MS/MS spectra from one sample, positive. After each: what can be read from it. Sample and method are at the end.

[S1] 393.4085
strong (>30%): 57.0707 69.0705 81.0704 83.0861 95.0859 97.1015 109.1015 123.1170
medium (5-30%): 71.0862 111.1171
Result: Best ion formula, uncertain: C27H53O+. (p = 0.71). Elutes at 24.1 min.
Peaks:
  57.0707 C4H9+
  69.0705 C5H9+
  71.0862 C5H11+
  81.0704 C6H9+
  83.0861 C6H11+
  95.0859 C7H11+
  97.1015 C7H13+
  109.1015 C8H13+
  111.1171 C8H15+
  123.1170 C9H15+
Possible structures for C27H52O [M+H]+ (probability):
  CCCCCCCCCCCCCCCCCCCCCCCC=CC(C)=O (in silico) (0.08)
  C=CCC(=O)CCCCCCCCCCCCCCCCCCCCCCC (in silico) (0.03)
  other (0.89)

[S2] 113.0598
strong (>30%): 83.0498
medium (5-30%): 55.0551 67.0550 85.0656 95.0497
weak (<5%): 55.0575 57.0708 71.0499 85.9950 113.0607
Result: The ion is C6H9O2+. (p = 0.97). Elutes at 25.9 min.
Peaks:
  55.0551 C4H7+
  67.0550 C5H7+
  83.0498 C5H7O+
  85.0656 C5H9O+
  95.0497 C6H7O+
  113.0607 precursor

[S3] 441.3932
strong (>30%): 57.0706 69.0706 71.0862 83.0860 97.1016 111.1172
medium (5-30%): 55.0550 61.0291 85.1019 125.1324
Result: The ion is C27H53O4+. (p = 0.92). Elutes at 24.3 min.
Peaks:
  55.0550 C4H7+
  57.0706 C4H9+
  61.0291 C2H5O2+
  69.0706 C5H9+
  71.0862 C5H11+
  83.0860 C6H11+
  85.1019 C6H13+
  97.1016 C7H13+
  111.1172 C8H15+
  125.1324 C9H17+

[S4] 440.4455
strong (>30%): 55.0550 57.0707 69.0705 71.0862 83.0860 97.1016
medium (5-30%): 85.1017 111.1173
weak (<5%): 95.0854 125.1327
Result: Best ion formula, uncertain: C28H58NO2+. (p = 0.78). Elutes at 24.1 min.
Peaks:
  55.0550 C4H7+
  57.0707 C4H9+
  69.0705 C5H9+
  71.0862 C5H11+
  83.0860 C6H11+
  85.1017 C6H13+
  95.0854 C7H11+
  97.1016 C7H13+
  111.1173 C8H15+
  125.1327 C9H17+

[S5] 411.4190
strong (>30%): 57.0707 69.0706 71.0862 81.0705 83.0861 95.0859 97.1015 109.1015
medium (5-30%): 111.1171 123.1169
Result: Ion C27H55O2+, likely [M+H]+ of C27H54O2; structure open. (p = 0.92). Elutes at 24.1 min.
Peaks:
  57.0707 C4H9+
  69.0706 C5H9+
  71.0862 C5H11+
  81.0705 C6H9+
  83.0861 C6H11+
  95.0859 C7H11+
  97.1015 C7H13+
  109.1015 C8H13+
  111.1171 C8H15+
  123.1169 C9H15+

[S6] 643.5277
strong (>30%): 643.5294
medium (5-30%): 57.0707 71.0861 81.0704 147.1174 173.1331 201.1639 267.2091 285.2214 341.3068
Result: The ion is C41H71O5+. Likely class: Glycerolipids. (p = 0.99). Elutes at 25.5 min.
Peaks:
  57.0707 C4H9+
  71.0861 C5H11+
  81.0704 C6H9+
  147.1174 C11H15+
  173.1331 C13H17+
  201.1639 C15H21+
  285.2214 C20H29O+
  341.3068 C21H41O3+
  643.5294 precursor

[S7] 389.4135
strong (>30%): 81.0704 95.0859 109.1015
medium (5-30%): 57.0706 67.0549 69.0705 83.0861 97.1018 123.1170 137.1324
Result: Best ion formula, uncertain: C28H53+. (p = 0.65). Elutes at 24.4 min.
Peaks:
  57.0706 C4H9+
  67.0549 C5H7+
  69.0705 C5H9+
  81.0704 C6H9+
  83.0861 C6H11+
  95.0859 C7H11+
  97.1018 C7H13+
  109.1015 C8H13+
  123.1170 C9H15+
  137.1324 C10H17+

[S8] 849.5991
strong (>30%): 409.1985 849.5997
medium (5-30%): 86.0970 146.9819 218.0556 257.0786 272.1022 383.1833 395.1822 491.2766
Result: Unknown. Elutes at 26.1 min.

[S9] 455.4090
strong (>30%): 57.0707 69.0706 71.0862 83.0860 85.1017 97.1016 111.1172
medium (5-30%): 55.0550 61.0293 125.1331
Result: The ion is C28H55O4+. (p = 0.99). Elutes at 24.6 min.
Peaks:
  55.0550 C4H7+
  57.0707 C4H9+
  61.0293 C2H5O2+
  69.0706 C5H9+
  71.0862 C5H11+
  83.0860 C6H11+
  85.1017 C6H13+
  97.1016 C7H13+
  111.1172 C8H15+
  125.1331 C9H17+

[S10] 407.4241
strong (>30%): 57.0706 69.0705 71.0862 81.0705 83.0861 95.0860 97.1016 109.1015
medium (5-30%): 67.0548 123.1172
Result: The ion is C28H55O+. (p = 0.97). Elutes at 24.4 min.
Peaks:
  57.0706 C4H9+
  67.0548 C5H7+
  69.0705 C5H9+
  71.0862 C5H11+
  81.0705 C6H9+
  83.0861 C6H11+
  95.0860 C7H11+
  97.1016 C7H13+
  109.1015 C8H13+
  123.1172 C9H15+
Possible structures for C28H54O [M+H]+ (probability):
  octacosa-19,22-dien-10-ol, CCCCCC=CCC=CCCCCCCCCC(O)CCCCCCCCC (0.09)
  octacosa-19,22-dien-11-ol, CCCCCC=CCC=CCCCCCCCC(O)CCCCCCCCCC (0.05)
  CCCCCCCCC=CCCCCCCCCCCCCCCCCC(C)=O (in silico) (0.03)
  other (0.83)

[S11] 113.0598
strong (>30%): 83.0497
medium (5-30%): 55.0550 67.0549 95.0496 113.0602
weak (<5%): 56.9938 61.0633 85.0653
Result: The ion is C6H9O2+. (p = 0.97). Elutes at 26.7 min.
Peaks:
  55.0550 C4H7+
  67.0549 C5H7+
  83.0497 C5H7O+
  95.0496 C6H7O+
  113.0602 precursor

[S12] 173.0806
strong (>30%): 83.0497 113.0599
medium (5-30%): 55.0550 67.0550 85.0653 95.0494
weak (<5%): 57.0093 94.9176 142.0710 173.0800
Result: The ion is C8H13O4+. (p = 1.00). Elutes at 26.7 min.
Peaks:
  55.0550 C4H7+
  67.0550 C5H7+
  83.0497 C5H7O+
  85.0653 C5H9O+
  95.0494 C6H7O+
  113.0599 C6H9O2+
  173.0800 precursor

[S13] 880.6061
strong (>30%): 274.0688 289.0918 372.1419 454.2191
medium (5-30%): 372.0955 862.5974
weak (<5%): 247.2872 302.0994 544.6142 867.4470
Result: Unknown. Elutes at 25.1 min.

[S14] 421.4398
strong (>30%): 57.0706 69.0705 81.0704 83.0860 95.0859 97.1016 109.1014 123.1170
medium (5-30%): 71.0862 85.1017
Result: Level 4: C29H56O | [M+H]+. Elutes at 24.4 min.
Peaks:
  57.0706 C4H9+
  69.0705 C5H9+
  71.0862 C5H11+
  81.0704 C6H9+
  83.0860 C6H11+
  85.1017 C6H13+
  95.0859 C7H11+
  97.1016 C7H13+
  109.1014 C8H13+
  123.1170 C9H15+

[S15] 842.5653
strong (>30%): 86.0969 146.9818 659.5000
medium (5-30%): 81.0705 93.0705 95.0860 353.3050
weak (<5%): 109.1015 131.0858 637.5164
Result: Best ion formula, uncertain: C47H82NNaO8P+. Elutes at 24.1 min.
Peaks:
  81.0705 C6H9+
  86.0969 C5H12N+
  93.0705 C7H9+
  95.0860 C7H11+
  109.1015 C8H13+
  131.0858 C10H11+
  146.9818 C2H5NaO4P+
  659.5000 C35H73NaO7P+

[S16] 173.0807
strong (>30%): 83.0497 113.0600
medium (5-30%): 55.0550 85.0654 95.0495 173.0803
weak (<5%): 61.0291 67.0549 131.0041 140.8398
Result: The ion is C8H13O4+. (p = 1.00). Elutes at 25.9 min.
Peaks:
  55.0550 C4H7+
  83.0497 C5H7O+
  85.0654 C5H9O+
  95.0495 C6H7O+
  113.0600 C6H9O2+
  173.0803 precursor

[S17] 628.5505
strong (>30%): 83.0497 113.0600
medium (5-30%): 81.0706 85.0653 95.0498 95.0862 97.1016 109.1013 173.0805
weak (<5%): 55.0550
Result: Ion C37H74NO6+, likely [M+NH4]+ of C37H70O6; structure open. (p = 0.82). Elutes at 25.6 min.
Peaks:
  81.0706 C6H9+
  83.0497 C5H7O+
  85.0653 C5H9O+
  95.0498 C6H7O+
  95.0862 C7H11+
  97.1016 C7H13+
  109.1013 C8H13+
  113.0600 C6H9O2+
  173.0805 C8H13O4+

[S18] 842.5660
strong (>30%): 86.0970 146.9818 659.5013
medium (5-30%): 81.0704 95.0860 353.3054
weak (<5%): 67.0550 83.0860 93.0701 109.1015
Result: Best ion formula, uncertain: C47H82NNaO8P+. Elutes at 24.6 min.
Peaks:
  81.0704 C6H9+
  86.0970 C5H12N+
  93.0701 C7H9+
  95.0860 C7H11+
  109.1015 C8H13+
  146.9818 C2H5NaO4P+
  353.3054 C22H41O3+

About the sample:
Sample origin: Caenorhabditis elegans
Acquired on: Q Exactive HF
Study design: Comparative metabolomics of C. elegans mutants lacking lysosome-related organelles (glo-1) or carboxylesterases (cest genes) against wild type, to find which modular ascarosides and glucosides depend on them. Worm body (endo) and spent medium (exo) extracts were analysed.
This injection: method: MS2 acquisition: top5; genotype: wild type (N2); material: worm body (endo-metabolome)
Study: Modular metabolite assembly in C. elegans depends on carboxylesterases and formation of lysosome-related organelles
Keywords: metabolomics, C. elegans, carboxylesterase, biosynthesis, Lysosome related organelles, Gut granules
